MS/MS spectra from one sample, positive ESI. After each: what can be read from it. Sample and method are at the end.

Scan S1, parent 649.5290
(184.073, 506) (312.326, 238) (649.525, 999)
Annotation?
Main product ions: 312.326 C20H42NO+, 184.073 C5H15NO4P+. [M+H]+ of SM 30:0;O2, C35H73N2O6P (rule-based lipid annotation). It comes off at 4.7 min.

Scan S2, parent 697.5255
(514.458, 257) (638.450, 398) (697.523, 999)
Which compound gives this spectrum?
Lipid SM 32:1;O2 (C37H75N2O6P, [M+Na]+); chains and positions are not fixed. (p = 0.97). It comes off at 5.2 min.

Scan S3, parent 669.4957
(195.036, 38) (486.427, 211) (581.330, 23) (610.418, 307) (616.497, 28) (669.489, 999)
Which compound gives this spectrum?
No confident match or formula. It comes off at 4.5 min.

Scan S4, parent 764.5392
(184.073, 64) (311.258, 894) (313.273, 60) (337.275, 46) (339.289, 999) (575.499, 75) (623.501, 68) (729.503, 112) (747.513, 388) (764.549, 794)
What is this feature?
Best ion formula, uncertain: C40H79NO10P+. It comes off at 5.0 min.

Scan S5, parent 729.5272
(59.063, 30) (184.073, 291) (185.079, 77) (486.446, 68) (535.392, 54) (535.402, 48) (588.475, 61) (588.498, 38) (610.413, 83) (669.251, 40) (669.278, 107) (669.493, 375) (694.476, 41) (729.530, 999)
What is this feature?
No annotation. It comes off at 4.4 min.

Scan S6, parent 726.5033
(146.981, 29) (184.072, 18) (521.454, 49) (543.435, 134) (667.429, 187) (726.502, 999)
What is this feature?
Fragments: 667.429 C35H65NaO8P+, 146.981 C2H5NaO4P+. Lipid PC 30:1 (C38H74NO8P, [M+Na]+); chains and positions are not fixed. (p = 0.98). It comes off at 5.5 min.

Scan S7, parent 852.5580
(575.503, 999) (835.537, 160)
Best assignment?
PI 34:2, C43H79O13P, [M+NH4]+; phosphatidylinositol by its class-specific fragments. Sum composition; the individual chains are not resolved. It comes off at 5.3 min.

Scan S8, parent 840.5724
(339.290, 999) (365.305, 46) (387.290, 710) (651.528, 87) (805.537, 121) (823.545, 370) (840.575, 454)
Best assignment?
C46H83NO10P+; most likely C46H79O10P as [M+NH4]+. No structure assigned. Likely class: Glycerophospholipids. (p = 0.99). It comes off at 5.5 min.

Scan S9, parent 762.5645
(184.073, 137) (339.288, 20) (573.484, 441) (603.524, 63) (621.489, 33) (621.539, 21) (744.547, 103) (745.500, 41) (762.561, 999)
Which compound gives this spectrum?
Unknown. It comes off at 5.0 min.

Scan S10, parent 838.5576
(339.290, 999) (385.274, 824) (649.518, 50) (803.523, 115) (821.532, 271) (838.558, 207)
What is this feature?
Best ion formula, uncertain: C46H81NO10P+. It comes off at 5.1 min.

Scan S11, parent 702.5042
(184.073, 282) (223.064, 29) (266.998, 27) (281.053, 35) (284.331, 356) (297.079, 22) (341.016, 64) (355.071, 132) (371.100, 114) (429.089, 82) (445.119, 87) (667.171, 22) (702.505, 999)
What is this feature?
Lipid: PC 30:2 (C38H72NO8P, [M+H]+). It comes off at 5.0 min.

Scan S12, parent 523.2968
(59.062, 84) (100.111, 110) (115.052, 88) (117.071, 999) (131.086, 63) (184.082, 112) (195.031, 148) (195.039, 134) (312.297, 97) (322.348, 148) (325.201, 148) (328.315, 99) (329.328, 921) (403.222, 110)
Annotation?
No annotation. It comes off at 3.9 min.

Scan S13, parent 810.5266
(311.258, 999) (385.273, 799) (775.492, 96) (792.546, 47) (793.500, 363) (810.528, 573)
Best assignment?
Fragment formulas: 793.500 C44H74O10P+, 775.492 C44H72O9P+, 311.258 C19H35O3+. C44H77NO10P+; most likely C44H73O10P as [M+NH4]+. No structure assigned. Likely class: Glycerophospholipids. (p = 0.98). It comes off at 4.4 min.

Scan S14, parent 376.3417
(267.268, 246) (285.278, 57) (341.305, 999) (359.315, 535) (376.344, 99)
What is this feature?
C21H46NO4+; most likely C21H42O4 as [M+NH4]+. No structure assigned. Likely class: Glycerolipids. (p = 1.00). It comes off at 3.8 min.

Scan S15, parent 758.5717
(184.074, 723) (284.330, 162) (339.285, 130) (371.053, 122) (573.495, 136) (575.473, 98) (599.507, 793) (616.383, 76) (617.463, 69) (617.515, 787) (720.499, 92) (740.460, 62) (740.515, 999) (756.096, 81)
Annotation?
Lipid: PC 34:2 (C42H80NO8P, [M+H]+). Only the total of carbons and double bonds is known. It comes off at 4.9 min.

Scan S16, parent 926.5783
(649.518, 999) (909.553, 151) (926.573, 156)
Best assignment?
Level 3: PI 40:7 | C49H81O13P | [M+NH4]+. Only the total of carbons and double bonds is known. It comes off at 5.3 min.

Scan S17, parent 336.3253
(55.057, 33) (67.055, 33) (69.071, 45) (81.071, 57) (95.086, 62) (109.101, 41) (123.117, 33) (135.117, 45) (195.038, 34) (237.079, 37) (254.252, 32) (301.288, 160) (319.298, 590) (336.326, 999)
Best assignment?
The ion is C22H42NO+. (p = 0.99). It comes off at 3.9 min.

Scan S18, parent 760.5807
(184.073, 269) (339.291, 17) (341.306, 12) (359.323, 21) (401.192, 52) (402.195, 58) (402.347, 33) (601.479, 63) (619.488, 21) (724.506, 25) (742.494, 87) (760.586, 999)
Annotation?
Fragments: 341.306 C21H41O3+, 339.291 C21H39O3+, 184.073 C5H15NO4P+. [M+H]+ of PC 34:1, C42H82NO8P (rule-based lipid annotation). It comes off at 3.7 min.

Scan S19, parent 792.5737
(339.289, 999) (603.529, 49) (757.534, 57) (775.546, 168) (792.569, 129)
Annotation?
C42H83NO10P+; most likely C42H79O10P as [M+NH4]+. No structure assigned. Likely class: Glycerophospholipids. (p = 0.97). It comes off at 5.6 min.

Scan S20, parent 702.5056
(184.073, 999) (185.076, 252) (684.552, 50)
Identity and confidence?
[M+H]+ of PC 30:2, C38H72NO8P (rule-based lipid annotation). It comes off at 5.4 min.

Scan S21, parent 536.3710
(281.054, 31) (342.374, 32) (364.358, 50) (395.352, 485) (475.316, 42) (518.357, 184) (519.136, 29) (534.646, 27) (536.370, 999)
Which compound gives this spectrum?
Lipid: LPE 22:1 (C27H54NO7P, [M+H]+). Double-bond position and branching are not determined. It comes off at 3.6 min.

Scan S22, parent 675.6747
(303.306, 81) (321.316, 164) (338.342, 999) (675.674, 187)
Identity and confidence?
The ion is C44H87N2O2+. Likely class: Fatty Acyls. (p = 0.98). It comes off at 4.6 min.

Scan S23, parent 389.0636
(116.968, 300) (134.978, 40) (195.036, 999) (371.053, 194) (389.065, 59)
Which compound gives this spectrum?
Unassigned. It comes off at 4.1 min.

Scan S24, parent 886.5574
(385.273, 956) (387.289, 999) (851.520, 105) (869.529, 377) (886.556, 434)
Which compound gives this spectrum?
C50H81NO10P+; most likely C50H77O10P as [M+NH4]+. No structure assigned. Likely class: Glycerophospholipids. (p = 0.98). It comes off at 4.9 min.

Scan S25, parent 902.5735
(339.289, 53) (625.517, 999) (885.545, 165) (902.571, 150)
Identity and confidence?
C47H85NO13P+; most likely C47H81O13P as [M+NH4]+. No structure assigned. Likely class: Glycerophospholipids. (p = 1.00). It comes off at 5.4 min.

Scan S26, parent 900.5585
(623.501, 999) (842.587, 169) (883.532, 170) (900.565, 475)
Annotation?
Level 3: PI 38:6 | C47H79O13P | [M+NH4]+. It comes off at 5.2 min.

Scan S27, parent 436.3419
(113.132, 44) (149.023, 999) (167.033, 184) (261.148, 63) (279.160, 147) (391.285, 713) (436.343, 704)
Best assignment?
C26H46NO4+; most likely C26H42O4 as [M+NH4]+. No structure assigned. Likely class: Benzene and substituted derivatives. (p = 0.94). It comes off at 4.1 min.

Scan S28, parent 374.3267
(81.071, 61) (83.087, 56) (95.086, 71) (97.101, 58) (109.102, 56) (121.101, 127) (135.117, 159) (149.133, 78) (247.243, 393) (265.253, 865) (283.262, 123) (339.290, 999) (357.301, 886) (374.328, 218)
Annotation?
Main product ions: 357.301 C21H41O4+, 339.290 C21H39O3+, 265.253 C18H33O+. Lipid MG 18:1 (C21H40O4, [M+NH4]+); chains and positions are not fixed. (p = 0.91). It comes off at 3.0 min.

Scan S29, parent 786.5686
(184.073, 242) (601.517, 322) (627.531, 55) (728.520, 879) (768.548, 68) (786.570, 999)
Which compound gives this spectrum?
Unknown. It comes off at 5.5 min.

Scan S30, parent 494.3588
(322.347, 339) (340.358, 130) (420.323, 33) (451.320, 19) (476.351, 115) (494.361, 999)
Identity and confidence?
Assigned ions: 476.351 C25H51NO5P+, 451.320 C23H48O6P+, 420.323 C22H47NO4P+, 340.358 C22H46NO+, 322.347 C22H44N+. Lipid LPE O-20:1 (C25H52NO6P, [M+H]+); chains and positions are not fixed. (p = 0.91). It comes off at 3.9 min.

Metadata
Organism: Homo sapiens
Method: positive mode QTOF
Strain: HepG2
Material: cultured liver cells
Study: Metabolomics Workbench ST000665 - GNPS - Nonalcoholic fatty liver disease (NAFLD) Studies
